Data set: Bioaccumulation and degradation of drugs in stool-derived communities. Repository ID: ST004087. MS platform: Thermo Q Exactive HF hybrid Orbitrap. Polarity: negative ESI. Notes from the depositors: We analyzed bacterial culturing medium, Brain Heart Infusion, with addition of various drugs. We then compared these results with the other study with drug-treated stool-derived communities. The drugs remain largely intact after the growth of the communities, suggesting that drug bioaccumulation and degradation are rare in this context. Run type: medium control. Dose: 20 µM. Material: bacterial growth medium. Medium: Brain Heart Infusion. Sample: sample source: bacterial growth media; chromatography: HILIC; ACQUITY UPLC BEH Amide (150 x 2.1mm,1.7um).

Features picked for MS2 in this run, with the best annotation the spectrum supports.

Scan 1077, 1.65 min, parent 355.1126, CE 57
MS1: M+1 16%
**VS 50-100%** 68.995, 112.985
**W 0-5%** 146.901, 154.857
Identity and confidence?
Ion C13H18F3N2O6-, likely [M+CF3COO]- of C11H18N2O4; structure open. Likely class: Carboxylic acids and derivatives. Another ion of the same compound would help confirm this.
Annotated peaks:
  68.995 CF3-
  112.985 C2F3O2-

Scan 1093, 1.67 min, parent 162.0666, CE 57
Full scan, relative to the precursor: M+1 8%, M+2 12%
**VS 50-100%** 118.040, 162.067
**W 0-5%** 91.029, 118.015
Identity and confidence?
Ion formula probably C8H8N3O-.
Annotated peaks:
  118.040 C6H4N3- (loss of C2H4O)
  162.067 C8H8N3O- (precursor)

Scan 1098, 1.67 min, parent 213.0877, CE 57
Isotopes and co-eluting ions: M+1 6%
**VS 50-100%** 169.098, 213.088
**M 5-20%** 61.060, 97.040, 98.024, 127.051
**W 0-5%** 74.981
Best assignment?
Ion C9H13N2O4-, likely [M-H]- of C9H14N2O4; structure open.
Annotated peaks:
  97.040 C4H5N2O- (loss of C5H8O3)
  98.024 C4H4NO2- (loss of C5H9NO2)
  127.051 C5H7N2O2- (loss of C4H6O2)
  169.098 C8H13N2O2- (loss of CO2)
  213.088 C9H13N2O4- (precursor)
Possible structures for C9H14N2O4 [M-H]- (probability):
  Cairomycin A, CC(C)C1NC(=O)C(CC(=O)O)NC1=O: 36%
  3-(5-ethyl-3,6-dioxopiperazin-2-yl)propanoic acid, CCC1NC(=O)C(CCC(=O)O)NC1=O: 4%
  CC1NC(=O)C(CCCC(=O)O)NC1=O (in silico): 3%
  other: 57%

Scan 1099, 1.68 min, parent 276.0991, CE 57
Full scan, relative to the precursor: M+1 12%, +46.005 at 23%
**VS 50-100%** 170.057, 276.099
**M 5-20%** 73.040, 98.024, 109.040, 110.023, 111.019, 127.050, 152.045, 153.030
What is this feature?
Ion C13H14N3O4-, likely [M-H]- of C13H15N3O4; structure open. Likely class: Carboxylic acids and derivatives.
Annotated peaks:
  73.040 C2H5N2O-
  98.024 C4H4NO2- (loss of C9H10N2O2)
  109.040 C5H5N2O- (loss of C8H9NO3)
  110.023 C5H4NO2- (loss of C8H10N2O2)
  111.019 C4H3N2O2- (loss of C9H11NO2)
  127.050 C5H7N2O2- (loss of C8H7NO2)
  152.045 C6H6N3O2- (loss of C7H8O2)
  153.030 C6H5N2O3- (loss of C7H9NO)
  170.057 C6H8N3O3- (loss of C7H6O)
  276.099 C13H14N3O4- (precursor)
Possible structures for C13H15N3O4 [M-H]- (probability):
  NC(=O)CC1NC(=O)C(Cc2ccc(O)cc2)NC1=O (in silico): 18%
  O=C1CNC(=O)C(Cc2ccc(O)cc2)NC(=O)CN1 (in silico): 3%
  other: 79%

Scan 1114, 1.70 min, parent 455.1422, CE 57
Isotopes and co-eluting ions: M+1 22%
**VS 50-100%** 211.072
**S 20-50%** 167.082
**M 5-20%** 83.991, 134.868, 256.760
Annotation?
Unknown.

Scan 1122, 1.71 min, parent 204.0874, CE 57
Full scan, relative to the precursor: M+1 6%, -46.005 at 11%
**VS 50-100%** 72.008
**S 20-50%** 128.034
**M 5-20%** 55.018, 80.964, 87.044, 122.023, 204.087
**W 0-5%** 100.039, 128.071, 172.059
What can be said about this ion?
Composition C8H14NO5-; not identified further. Likely class: Carboxylic acids and derivatives.
Annotated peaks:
  55.018 C3H3O- (loss of C5H11NO4)
  72.008 C2H2NO2- (loss of C6H12O3)
  87.044 C4H7O2- (loss of C4H7NO3)
  100.039 C4H6NO2- (loss of C4H8O3)
  122.023 C6H4NO2- (loss of C2H10O3)
  128.034 C5H6NO3- (loss of C3H8O2)
  128.071 C6H10NO2- (loss of C2H4O3)
  172.059 C7H10NO4- (loss of CH4O)
  204.087 C8H14NO5- (precursor)

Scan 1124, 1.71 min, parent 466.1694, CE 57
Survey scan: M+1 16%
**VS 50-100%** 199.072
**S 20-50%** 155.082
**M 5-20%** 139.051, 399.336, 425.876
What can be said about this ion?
No annotation.

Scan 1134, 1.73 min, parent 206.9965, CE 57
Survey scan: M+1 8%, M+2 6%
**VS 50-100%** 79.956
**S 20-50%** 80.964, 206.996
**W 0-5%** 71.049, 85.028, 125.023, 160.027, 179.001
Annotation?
Ion C6H7O6S-, likely [M-H]- of C6H8O6S; structure open.
Annotated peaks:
  80.964 HO3S- (loss of C6H6O3)
  206.996 C6H7O6S- (precursor)
Possible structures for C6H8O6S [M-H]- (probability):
  furaneol sulfate, CC1=C(OS(=O)(=O)O)C(=O)C(C)O1: 10%
  4.5-Dimethyl-3-hydroxy-2,5-dihydrofuran-2-one sulfate, CC1=C(OS(=O)(=O)O)C(=O)OC1C: 8%
  other: 82%
